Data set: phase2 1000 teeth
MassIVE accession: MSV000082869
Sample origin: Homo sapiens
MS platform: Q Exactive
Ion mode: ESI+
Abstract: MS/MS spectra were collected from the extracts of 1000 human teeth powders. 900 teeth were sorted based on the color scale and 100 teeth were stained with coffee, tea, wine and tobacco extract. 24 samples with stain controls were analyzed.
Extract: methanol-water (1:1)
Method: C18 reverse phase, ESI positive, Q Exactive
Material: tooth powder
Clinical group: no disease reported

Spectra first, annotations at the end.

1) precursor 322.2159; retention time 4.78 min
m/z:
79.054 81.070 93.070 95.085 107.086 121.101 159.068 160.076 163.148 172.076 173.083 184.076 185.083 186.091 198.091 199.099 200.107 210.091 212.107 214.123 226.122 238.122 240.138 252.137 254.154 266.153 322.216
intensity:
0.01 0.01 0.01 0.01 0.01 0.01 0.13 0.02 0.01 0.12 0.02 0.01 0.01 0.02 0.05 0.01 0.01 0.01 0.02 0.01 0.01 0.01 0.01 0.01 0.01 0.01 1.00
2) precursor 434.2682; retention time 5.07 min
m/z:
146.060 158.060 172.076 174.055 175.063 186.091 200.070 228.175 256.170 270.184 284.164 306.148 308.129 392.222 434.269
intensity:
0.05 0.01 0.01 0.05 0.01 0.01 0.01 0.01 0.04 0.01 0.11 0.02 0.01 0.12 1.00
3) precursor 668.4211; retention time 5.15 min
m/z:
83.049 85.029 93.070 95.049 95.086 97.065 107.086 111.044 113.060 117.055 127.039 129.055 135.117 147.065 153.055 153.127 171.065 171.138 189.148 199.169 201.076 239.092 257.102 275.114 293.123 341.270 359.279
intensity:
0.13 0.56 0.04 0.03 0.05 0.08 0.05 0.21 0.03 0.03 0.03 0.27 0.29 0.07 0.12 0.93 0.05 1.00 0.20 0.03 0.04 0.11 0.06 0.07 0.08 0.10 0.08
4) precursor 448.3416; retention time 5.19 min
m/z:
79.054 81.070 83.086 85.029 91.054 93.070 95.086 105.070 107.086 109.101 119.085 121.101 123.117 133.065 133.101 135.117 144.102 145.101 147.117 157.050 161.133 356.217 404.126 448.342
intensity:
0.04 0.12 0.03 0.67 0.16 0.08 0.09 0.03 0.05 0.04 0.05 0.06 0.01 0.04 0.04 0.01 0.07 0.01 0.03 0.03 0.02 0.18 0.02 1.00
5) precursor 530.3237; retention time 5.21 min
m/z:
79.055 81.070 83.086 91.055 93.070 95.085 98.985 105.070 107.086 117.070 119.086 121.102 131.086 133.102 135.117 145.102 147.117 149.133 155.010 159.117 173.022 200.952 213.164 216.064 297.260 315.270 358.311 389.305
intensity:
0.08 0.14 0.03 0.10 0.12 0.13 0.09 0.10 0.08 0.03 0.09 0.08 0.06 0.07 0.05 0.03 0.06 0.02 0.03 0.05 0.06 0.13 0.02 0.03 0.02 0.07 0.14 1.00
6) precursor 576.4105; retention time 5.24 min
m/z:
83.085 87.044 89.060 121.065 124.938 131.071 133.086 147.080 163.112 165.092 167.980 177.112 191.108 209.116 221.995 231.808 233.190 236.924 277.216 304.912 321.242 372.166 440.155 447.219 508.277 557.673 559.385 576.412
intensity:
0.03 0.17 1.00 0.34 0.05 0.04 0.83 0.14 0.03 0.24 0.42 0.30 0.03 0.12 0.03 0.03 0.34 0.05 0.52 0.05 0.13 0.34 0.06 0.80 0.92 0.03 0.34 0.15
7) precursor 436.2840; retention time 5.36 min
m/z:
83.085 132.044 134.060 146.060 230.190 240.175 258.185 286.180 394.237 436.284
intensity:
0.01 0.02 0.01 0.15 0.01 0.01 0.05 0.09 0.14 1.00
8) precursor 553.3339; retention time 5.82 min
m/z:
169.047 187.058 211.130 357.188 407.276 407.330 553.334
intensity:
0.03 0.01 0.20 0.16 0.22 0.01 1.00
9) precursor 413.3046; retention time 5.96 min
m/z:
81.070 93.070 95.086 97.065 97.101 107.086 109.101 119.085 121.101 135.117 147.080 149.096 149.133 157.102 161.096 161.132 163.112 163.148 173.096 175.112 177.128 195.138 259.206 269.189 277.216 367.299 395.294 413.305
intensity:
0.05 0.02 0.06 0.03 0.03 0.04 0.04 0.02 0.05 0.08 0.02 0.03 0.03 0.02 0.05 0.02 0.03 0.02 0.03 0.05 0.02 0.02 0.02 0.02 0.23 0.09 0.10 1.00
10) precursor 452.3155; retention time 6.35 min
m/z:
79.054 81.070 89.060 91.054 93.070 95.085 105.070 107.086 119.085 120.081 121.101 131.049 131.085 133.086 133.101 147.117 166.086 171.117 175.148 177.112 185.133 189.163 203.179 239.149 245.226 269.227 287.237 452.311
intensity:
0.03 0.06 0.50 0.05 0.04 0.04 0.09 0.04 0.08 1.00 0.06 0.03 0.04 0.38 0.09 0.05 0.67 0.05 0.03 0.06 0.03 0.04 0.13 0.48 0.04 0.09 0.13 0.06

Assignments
1 (322.2159): Ion formula probably C22H28NO+.
Structure candidates for C22H27NO [M+H]+, most likely first: 0.21 CCC=CCC=CCC=CCCCc1cc(=O)c2ccccc2[nH]1 (in silico); 0.79 something else
Peaks: 79.054 = C6H7+; 81.070 = C6H9+; 93.070 = C7H9+; 95.085 = C7H11+; 107.086 = C8H11+; 121.101 = C9H13+; 159.068 = C10H9NO+•; 160.076 = C10H10NO+; 163.148 = C12H19+; 172.076 = C11H10NO+; 173.083 = C11H11NO+•; 184.076 = C12H10NO+; 186.091 = C12H12NO+; 198.091 = C13H12NO+; 200.107 = C13H14NO+; 210.091 = C14H12NO+; 212.107 = C14H14NO+; 214.123 = C14H16NO+; 226.122 = C15H16NO+ loss of C7H12; 238.122 = C16H16NO+ loss of C6H12; 240.138 = C16H18NO+ loss of C6H10; 254.154 = C17H20NO+ loss of C5H8; 266.153 = C18H20NO+ loss of C4H8; 322.216 = precursor
2 (434.2682): Ion formula probably C28H36NO3+.
Peaks: 146.060 = C9H8NO+; 158.060 = C10H8NO+; 172.076 = C11H10NO+; 174.055 = C10H8NO2+; 186.091 = C12H12NO+; 200.070 = C12H10NO2+; 228.175 = C16H22N+; 256.170 = C17H22NO+; 270.184 = C18H24NO+; 284.164 = C18H22NO2+; 306.148 = C20H20NO2+; 308.129 = C19H18NO3+; 392.222 = C25H30NO3+ loss of C3H6; 434.269 = precursor
3 (668.4211): Likely formula C32H58O13 ([M+NH4]+, ion C32H62NO13+).
Structure candidates for C32H58O13 [M+NH4]+, most likely first: 0.33 Rha-Rha-C10-C10, CCCCCCCC(CC(=O)O)OC(=O)CC(CCCCCCC)OC1OC(C)C(O)C(O)C1OC1OC(C)C(O)C(O)C1O; 0.06 CCCCCCCC(CC(=O)O)OC(=O)CC(CCCCCCC)OC1OC(C)C(O)C(OC2OC(C)C(O)C(O)C2O)C1O; 0.61 something else
Peaks: 83.049 = C5H7O+; 85.029 = C4H5O2+; 95.086 = C7H11+; 97.065 = C6H9O+; 107.086 = C8H11+; 111.044 = C6H7O2+; 129.055 = C6H9O3+; 135.117 = C10H15+; 147.065 = C6H11O4+; 153.055 = C8H9O3+; 153.127 = C10H17O+; 171.065 = C8H11O4+; 171.138 = C10H19O2+; 189.148 = C10H21O3+; 201.076 = C9H13O5+; 239.092 = C12H15O5+; 257.102 = C12H17O6+; 275.114 = C12H19O7+; 293.123 = C12H21O8+; 341.270 = C20H37O4+; 359.279 = C20H39O5+
4 (448.3416): [M+H]+ of C27H45NO4. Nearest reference: CAR 20:4; the fit is partial.
Peaks: 79.054 = C6H7+; 81.070 = C6H9+; 83.086 = C6H11+; 85.029 = C4H5O2+; 91.054 = C7H7+; 93.070 = C7H9+; 95.086 = C7H11+; 105.070 = C8H9+; 107.086 = C8H11+; 109.101 = C8H13+; 119.085 = C9H11+; 121.101 = C9H13+; 123.117 = C9H15+; 133.101 = C10H13+; 135.117 = C10H15+; 144.102 = C7H14NO2+; 145.101 = C11H13+; 147.117 = C11H15+; 157.050 = C7H9O4+; 161.133 = C12H17+; 448.342 = precursor
5 (530.3237): LPE 22:4, C27H48NO7P, [M+H]+; lysophosphatidylethanolamine by its class-specific fragments.
Peaks: 79.055 = C6H7+; 81.070 = C6H9+; 91.055 = C7H7+; 93.070 = C7H9+; 95.085 = C7H11+; 98.985 = H4O4P+; 105.070 = C8H9+; 107.086 = C8H11+; 119.086 = C9H11+; 121.102 = C9H13+; 131.086 = C10H11+; 133.102 = C10H13+; 135.117 = C10H15+; 147.117 = C11H15+; 159.117 = C12H15+; 173.022 = C3H10O6P+; 315.270 = C22H35O+; 358.311 = C24H40NO+; 389.305 = C25H41O3+
6 (576.4105): Likely formula C30H54O9 ([M+NH4]+, ion C30H58NO9+).
Structure candidates for C30H54O9 [M+NH4]+, most likely first: 0.28 CCCCCCCCc1ccc(OCCOCCOCCOCCOCCOCCOCCOCCO)cc1; 0.10 Anapoe-X-114, CC(C)(C)CC(C)(C)c1ccc(OCCOCCOCCOCCOCCOCCOCCOCCO)cc1; 0.62 something else
Peaks: 87.044 = C4H7O2+; 89.060 = C4H9O2+; 121.065 = C8H9O+; 133.086 = C6H13O3+; 147.080 = C10H11O+; 165.092 = C10H13O2+; 177.112 = C8H17O4+; 209.116 = C12H17O3+; 233.190 = C16H25O+; 277.216 = C18H29O2+; 559.385 = C30H55O9+ loss of NH3; 576.412 = precursor
7 (436.2840): Ion formula C28H38NO3+; adduct and structure open.
Peaks: 83.085 = C6H11+; 132.044 = C8H6NO+; 134.060 = C8H8NO+; 146.060 = C9H8NO+; 230.190 = C16H24N+; 240.175 = C17H22N+; 258.185 = C17H24NO+; 286.180 = C18H24NO2+; 394.237 = C25H32NO3+ loss of C3H6; 436.284 = precursor
8 (553.3339): Likely formula C28H50O9 ([M+Na]+, ion C28H50NaO9+).
Structure candidates for C28H50O9 [M+Na]+, most likely first: 0.12 CCCCCCC=CCC(CC(=O)OC(CCCCCCC)CC(=O)O)OC1OC(C)C(O)C(O)C1O; 0.11 CCCCCCCC=CC(CC(=O)O)OC(=O)CC(CCCCCCC)OC1OC(C)C(O)C(O)C1O (in silico); 0.77 something else
Peaks: 169.047 = C6H10NaO4+; 187.058 = C6H12NaO5+; 211.130 = C10H20NaO3+; 357.188 = C16H30NaO7+; 407.276 = C22H40NaO5+; 553.334 = precursor
9 (413.3046): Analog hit: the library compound | CC(CCC(=O)O)C1CCC2C3=CC=C4CC(=O)CCC4(C)C3CCC21C | [M+H]+ | delta +42.0470 | +C3H6. 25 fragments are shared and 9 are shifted. Formula C27H40O3, [M+H]+. The formula is firmer than the structure.
Peaks: 95.086 = C7H11+; 97.065 = C6H9O+; 107.086 = C8H11+; 119.085 = C9H11+; 121.101 = C9H13+; 135.117 = C10H15+; 147.080 = C10H11O+; 149.096 = C10H13O+; 149.133 = C11H17+; 157.102 = C12H13+; 161.096 = C11H13O+; 161.132 = C12H17+; 163.112 = C11H15O+; 163.148 = C12H19+; 173.096 = C12H13O+; 175.112 = C12H15O+; 177.128 = C12H17O+; 195.138 = C12H19O2+; 259.206 = C18H27O+; 277.216 = C18H29O2+; 395.294 = C27H39O2+ loss of H2O; 413.305 = precursor
10 (452.3155): [M+H]+ of FA 20:4 amide of phenylalanine, C29H41NO3; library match, given at the level the spectrum supports.
Peaks: 79.054 = C6H7+; 81.070 = C6H9+; 91.054 = C7H7+; 93.070 = C7H9+; 95.085 = C7H11+; 105.070 = C8H9+; 107.086 = C8H11+; 119.085 = C9H11+; 120.081 = C8H10N+; 121.101 = C9H13+; 131.049 = C9H7O+; 131.085 = C10H11+; 147.117 = C11H15+; 166.086 = C9H12NO2+; 171.117 = C13H15+; 175.148 = C13H19+; 185.133 = C14H17+; 189.163 = C14H21+; 203.179 = C15H23+; 245.226 = C18H29+; 269.227 = C20H29+; 287.237 = C20H31O+; 452.311 = precursor
